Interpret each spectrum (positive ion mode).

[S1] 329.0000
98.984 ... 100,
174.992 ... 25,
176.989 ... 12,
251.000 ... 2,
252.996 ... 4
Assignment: Likely formula C10H14N2O4S2 ([M+K]+, ion C10H14KN2O4S2+). (p = 1.00). tR 503 s.
Fragment ions: 176.989: C6H6KN2S+ (loss of C4H8O4S) | 98.984: C2H4KO2+

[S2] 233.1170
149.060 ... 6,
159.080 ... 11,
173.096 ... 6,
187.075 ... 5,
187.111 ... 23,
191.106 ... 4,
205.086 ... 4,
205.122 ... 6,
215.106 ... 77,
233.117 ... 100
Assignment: The ion is C14H17O3+. (p = 0.99). tR 416 s.
Fragment ions: 233.117: precursor | 215.106: C14H15O2+ (loss of H2O) | 205.122: C13H17O2+ (loss of CO) | 205.086: C12H13O3+ (loss of C2H4) | 191.106: C12H15O2+ (loss of C2H2O) | 187.111: C13H15O+ (loss of CH2O2) | 187.075: C12H11O2+ (loss of C2H6O) | 173.096: C12H13O+ (loss of C2H4O2) | 159.080: C11H11O+ (loss of C3H6O2) | 149.060: C9H9O2+ (loss of C5H8O)

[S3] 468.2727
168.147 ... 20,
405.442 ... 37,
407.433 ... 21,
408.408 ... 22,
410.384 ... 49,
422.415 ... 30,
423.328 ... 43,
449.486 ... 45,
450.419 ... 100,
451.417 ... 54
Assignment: Unassigned. tR 591 s.

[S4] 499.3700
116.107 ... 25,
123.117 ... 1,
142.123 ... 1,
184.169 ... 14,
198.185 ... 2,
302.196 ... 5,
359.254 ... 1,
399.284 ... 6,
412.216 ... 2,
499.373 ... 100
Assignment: Likely formula C27H50N2O6 ([M+H]+, ion C27H51N2O6+). (p = 0.94). tR 589 s.
Fragment ions: 499.373: precursor | 399.284: C21H39N2O5+ (loss of C6H12O) | 302.196: C15H28NO5+ (loss of C12H23NO) | 198.185: C12H24NO+ | 184.169: C11H22NO+ | 142.123: C8H16NO+ | 116.107: C6H14NO+

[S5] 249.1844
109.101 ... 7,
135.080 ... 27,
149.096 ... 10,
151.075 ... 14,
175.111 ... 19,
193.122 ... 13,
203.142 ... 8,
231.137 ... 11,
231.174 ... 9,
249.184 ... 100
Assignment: The ion is C16H25O2+. (p = 1.00). tR 588 s.
Fragment ions: 249.184: precursor | 231.174: C16H23O+ (loss of H2O) | 203.142: C14H19O+ (loss of C2H6O) | 193.122: C12H17O2+ (loss of C4H8) | 175.111: C12H15O+ (loss of C4H10O) | 151.075: C9H11O2+ (loss of C7H14) | 149.096: C10H13O+ (loss of C6H12O) | 135.080: C9H11O+ (loss of C7H14O) | 109.101: C8H13+ (loss of C8H12O2)

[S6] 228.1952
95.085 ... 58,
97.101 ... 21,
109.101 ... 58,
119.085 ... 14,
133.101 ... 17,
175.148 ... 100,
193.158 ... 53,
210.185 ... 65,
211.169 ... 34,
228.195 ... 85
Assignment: The ion is C13H26NO2+. (p = 1.00). tR 384 s.
Fragment ions: 228.195: precursor | 211.169: C13H23O2+ (loss of NH3) | 210.185: C13H24NO+ (loss of H2O) | 193.158: C13H21O+ (loss of H2O + NH3) | 175.148: C13H19+ (loss of 2 H2O + NH3) | 133.101: C10H13+ (loss of C3H13NO2) | 119.085: C9H11+ (loss of C4H15NO2) | 109.101: C8H13+ (loss of C5H13NO2) | 97.101: C7H13+ (loss of C6H13NO2) | 95.085: C7H11+ (loss of C6H15NO2)

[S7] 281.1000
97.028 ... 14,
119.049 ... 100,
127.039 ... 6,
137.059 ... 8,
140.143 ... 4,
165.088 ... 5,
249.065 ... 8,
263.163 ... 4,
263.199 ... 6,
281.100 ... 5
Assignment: The ion is C14H17O6+. (p = 0.95). tR 457 s.
Fragment ions: 281.100: precursor | 137.059: C8H9O2+ (loss of C6H8O4) | 127.039: C6H7O3+ (loss of C8H10O3) | 119.049: C8H7O+ (loss of C6H10O5) | 97.028: C5H5O2+ (loss of C9H12O4)

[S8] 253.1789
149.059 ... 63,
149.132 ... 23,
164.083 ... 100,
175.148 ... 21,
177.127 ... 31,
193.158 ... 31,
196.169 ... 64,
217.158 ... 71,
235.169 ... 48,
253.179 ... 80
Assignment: Likely formula C15H24O3 ([M+H]+, ion C15H25O3+). (p = 0.95). tR 433 s.
Fragment ions: 253.179: precursor | 235.169: C15H23O2+ (loss of H2O) | 217.158: C15H21O+ (loss of 2 H2O) | 193.158: C13H21O+ (loss of C2H4O2) | 177.127: C12H17O+ (loss of C3H8O2) | 175.148: C13H19+ (loss of C2H6O3) | 164.083: C10H12O2+• | 149.132: C11H17+ (loss of C4H8O3)

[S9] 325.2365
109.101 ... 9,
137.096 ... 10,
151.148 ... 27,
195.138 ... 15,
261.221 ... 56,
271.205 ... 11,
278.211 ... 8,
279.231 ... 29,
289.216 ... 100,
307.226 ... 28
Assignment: Likely formula C19H32O4 ([M+H]+, ion C19H33O4+). (p = 0.92). tR 555 s.
Fragment ions: 307.226: C19H31O3+ (loss of H2O) | 289.216: C19H29O2+ (loss of 2 H2O) | 279.231: C18H31O2+ (loss of CH2O2) | 271.205: C19H27O+ (loss of 3 H2O) | 261.221: C18H29O+ (loss of CH2O2 + H2O) | 195.138: C12H19O2+ (loss of C7H14O2) | 151.148: C11H19+ (loss of C8H14O4) | 137.096: C9H13O+ (loss of C10H20O3) | 109.101: C8H13+

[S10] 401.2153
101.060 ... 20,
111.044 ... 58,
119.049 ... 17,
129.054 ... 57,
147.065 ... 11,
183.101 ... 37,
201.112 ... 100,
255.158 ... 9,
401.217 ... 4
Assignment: The ion is C20H33O8+. (p = 1.00). tR 452 s.
Fragment ions: 401.217: precursor | 255.158: C14H23O4+ (loss of C6H10O4) | 201.112: C10H17O4+ | 183.101: C10H15O3+ | 147.065: C6H11O4+ | 129.054: C6H9O3+ | 119.049: C8H7O+ | 111.044: C6H7O2+ | 101.060: C5H9O2+

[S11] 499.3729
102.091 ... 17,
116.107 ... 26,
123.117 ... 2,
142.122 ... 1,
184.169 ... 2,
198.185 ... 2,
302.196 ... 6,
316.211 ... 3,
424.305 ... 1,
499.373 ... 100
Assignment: Likely formula C27H50N2O6 ([M+H]+, ion C27H51N2O6+). (p = 0.96). tR 528 s.
Fragment ions: 499.373: precursor | 424.305: C24H42NO5+ (loss of C3H9NO) | 316.211: C16H30NO5+ (loss of C11H21NO) | 302.196: C15H28NO5+ (loss of C12H23NO) | 198.185: C12H24NO+ | 184.169: C11H22NO+ | 123.117: C9H15+ | 116.107: C6H14NO+ | 102.091: C5H12NO+

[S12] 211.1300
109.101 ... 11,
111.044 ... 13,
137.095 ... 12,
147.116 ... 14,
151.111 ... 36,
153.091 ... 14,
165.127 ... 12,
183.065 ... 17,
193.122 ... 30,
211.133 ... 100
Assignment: The ion is C12H19O3+. (p = 0.92). tR 404 s.
Fragment ions: 211.133: precursor | 193.122: C12H17O2+ (loss of H2O) | 165.127: C11H17O+ (loss of CH2O2) | 153.091: C9H13O2+ (loss of C3H6O) | 151.111: C10H15O+ (loss of C2H4O2) | 147.116: C11H15+ (loss of CH2O2 + H2O) | 137.095: C9H13O+ (loss of C3H6O2) | 111.044: C6H7O2+ (loss of C6H12O) | 109.101: C8H13+ (loss of C4H6O3)

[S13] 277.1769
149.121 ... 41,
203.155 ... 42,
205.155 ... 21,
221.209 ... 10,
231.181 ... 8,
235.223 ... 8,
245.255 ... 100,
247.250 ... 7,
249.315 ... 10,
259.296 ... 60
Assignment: Unassigned. tR 468 s.

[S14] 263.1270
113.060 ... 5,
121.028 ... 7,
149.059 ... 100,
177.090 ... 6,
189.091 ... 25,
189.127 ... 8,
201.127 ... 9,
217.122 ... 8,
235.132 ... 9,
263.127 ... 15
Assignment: The ion is C15H19O4+. (p = 1.00). tR 424 s.
Fragment ions: 263.127: precursor | 235.132: C14H19O3+ (loss of CO) | 217.122: C14H17O2+ (loss of CH2O2) | 201.127: C14H17O+ (loss of CH2O3) | 189.127: C13H17O+ (loss of C2H2O3) | 189.091: C12H13O2+ (loss of C3H6O2) | 177.090: C11H13O2+ (loss of C4H6O2) | 149.059: C9H9O2+ (loss of C6H10O2) | 121.028: C7H5O2+ (loss of C8H14O2) | 113.060: C6H9O2+ (loss of C9H10O2)

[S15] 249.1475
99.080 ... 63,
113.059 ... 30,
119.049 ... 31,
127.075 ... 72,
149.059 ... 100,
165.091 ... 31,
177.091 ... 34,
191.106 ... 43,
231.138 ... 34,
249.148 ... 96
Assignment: The ion is C15H21O3+. (p = 0.99). tR 448 s.
Fragment ions: 249.148: precursor | 231.138: C15H19O2+ (loss of H2O) | 191.106: C12H15O2+ (loss of C3H6O) | 177.091: C11H13O2+ (loss of C4H8O) | 165.091: C10H13O2+ (loss of C5H8O) | 149.059: C9H9O2+ (loss of C6H12O) | 127.075: C7H11O2+ (loss of C8H10O) | 119.049: C8H7O+ (loss of C7H14O2) | 113.059: C6H9O2+ (loss of C9H12O) | 99.080: C6H11O+ (loss of C9H10O2)

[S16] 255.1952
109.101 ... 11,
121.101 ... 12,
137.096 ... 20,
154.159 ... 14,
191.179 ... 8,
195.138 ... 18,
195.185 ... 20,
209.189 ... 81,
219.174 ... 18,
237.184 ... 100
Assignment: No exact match. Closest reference: 3,4-Dimethyl-5-pentyl-2-furanpropanoic acid, CCCCCc1oc(CCC(=O)O)c(C)c1C ([M+H]+ 239.1642), shifted by +16.0313 (+CH4). (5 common, 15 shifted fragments) So [M+H]+ of C15H26O3. The formula is firmer than the structure. tR 579 s.
Fragment ions: 237.184: C15H25O2+ (loss of H2O) | 219.174: C15H23O+ (loss of 2 H2O) | 209.189: C14H25O+ (loss of CH2O2) | 191.179: C14H23+ (loss of CH2O2 + H2O) | 137.096: C9H13O+ (loss of C6H14O2) | 121.101: C9H13+ (loss of C6H14O3) | 109.101: C8H13+ (loss of C7H14O3)

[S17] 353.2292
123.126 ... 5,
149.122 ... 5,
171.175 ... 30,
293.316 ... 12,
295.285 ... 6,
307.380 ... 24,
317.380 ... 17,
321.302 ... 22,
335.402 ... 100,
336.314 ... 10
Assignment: No annotation. tR 564 s.

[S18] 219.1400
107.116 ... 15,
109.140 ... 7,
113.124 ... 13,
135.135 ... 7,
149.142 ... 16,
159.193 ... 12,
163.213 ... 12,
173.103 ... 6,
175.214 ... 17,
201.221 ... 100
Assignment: No annotation. tR 460 s.

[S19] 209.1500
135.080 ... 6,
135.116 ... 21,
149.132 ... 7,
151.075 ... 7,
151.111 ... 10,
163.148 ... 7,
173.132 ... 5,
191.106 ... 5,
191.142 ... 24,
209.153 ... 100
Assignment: The ion is C13H21O2+. (p = 0.92). tR 386 s.
Fragment ions: 209.153: precursor | 191.142: C13H19O+ (loss of H2O) | 173.132: C13H17+ (loss of 2 H2O) | 163.148: C12H19+ (loss of CH2O2) | 151.111: C10H15O+ (loss of C3H6O) | 151.075: C9H11O2+ (loss of C4H10) | 149.132: C11H17+ (loss of C2H4O2) | 135.116: C10H15+ (loss of C3H6O2) | 135.080: C9H11O+ (loss of C4H10O)

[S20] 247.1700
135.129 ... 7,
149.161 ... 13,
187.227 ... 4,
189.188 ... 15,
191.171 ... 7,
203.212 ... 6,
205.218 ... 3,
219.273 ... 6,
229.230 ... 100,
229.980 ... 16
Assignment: Unknown. tR 475 s.

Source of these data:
Organism: Homo sapiens
Mass spectrometer: LTQ Orbitrap Velos
Study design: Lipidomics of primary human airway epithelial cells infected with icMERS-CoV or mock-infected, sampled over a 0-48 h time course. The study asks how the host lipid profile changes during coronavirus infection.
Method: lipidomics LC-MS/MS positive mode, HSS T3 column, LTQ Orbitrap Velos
Time: 36 h
Treatment: icMERS-CoV infection
Material: primary human airway epithelial cells
Dataset: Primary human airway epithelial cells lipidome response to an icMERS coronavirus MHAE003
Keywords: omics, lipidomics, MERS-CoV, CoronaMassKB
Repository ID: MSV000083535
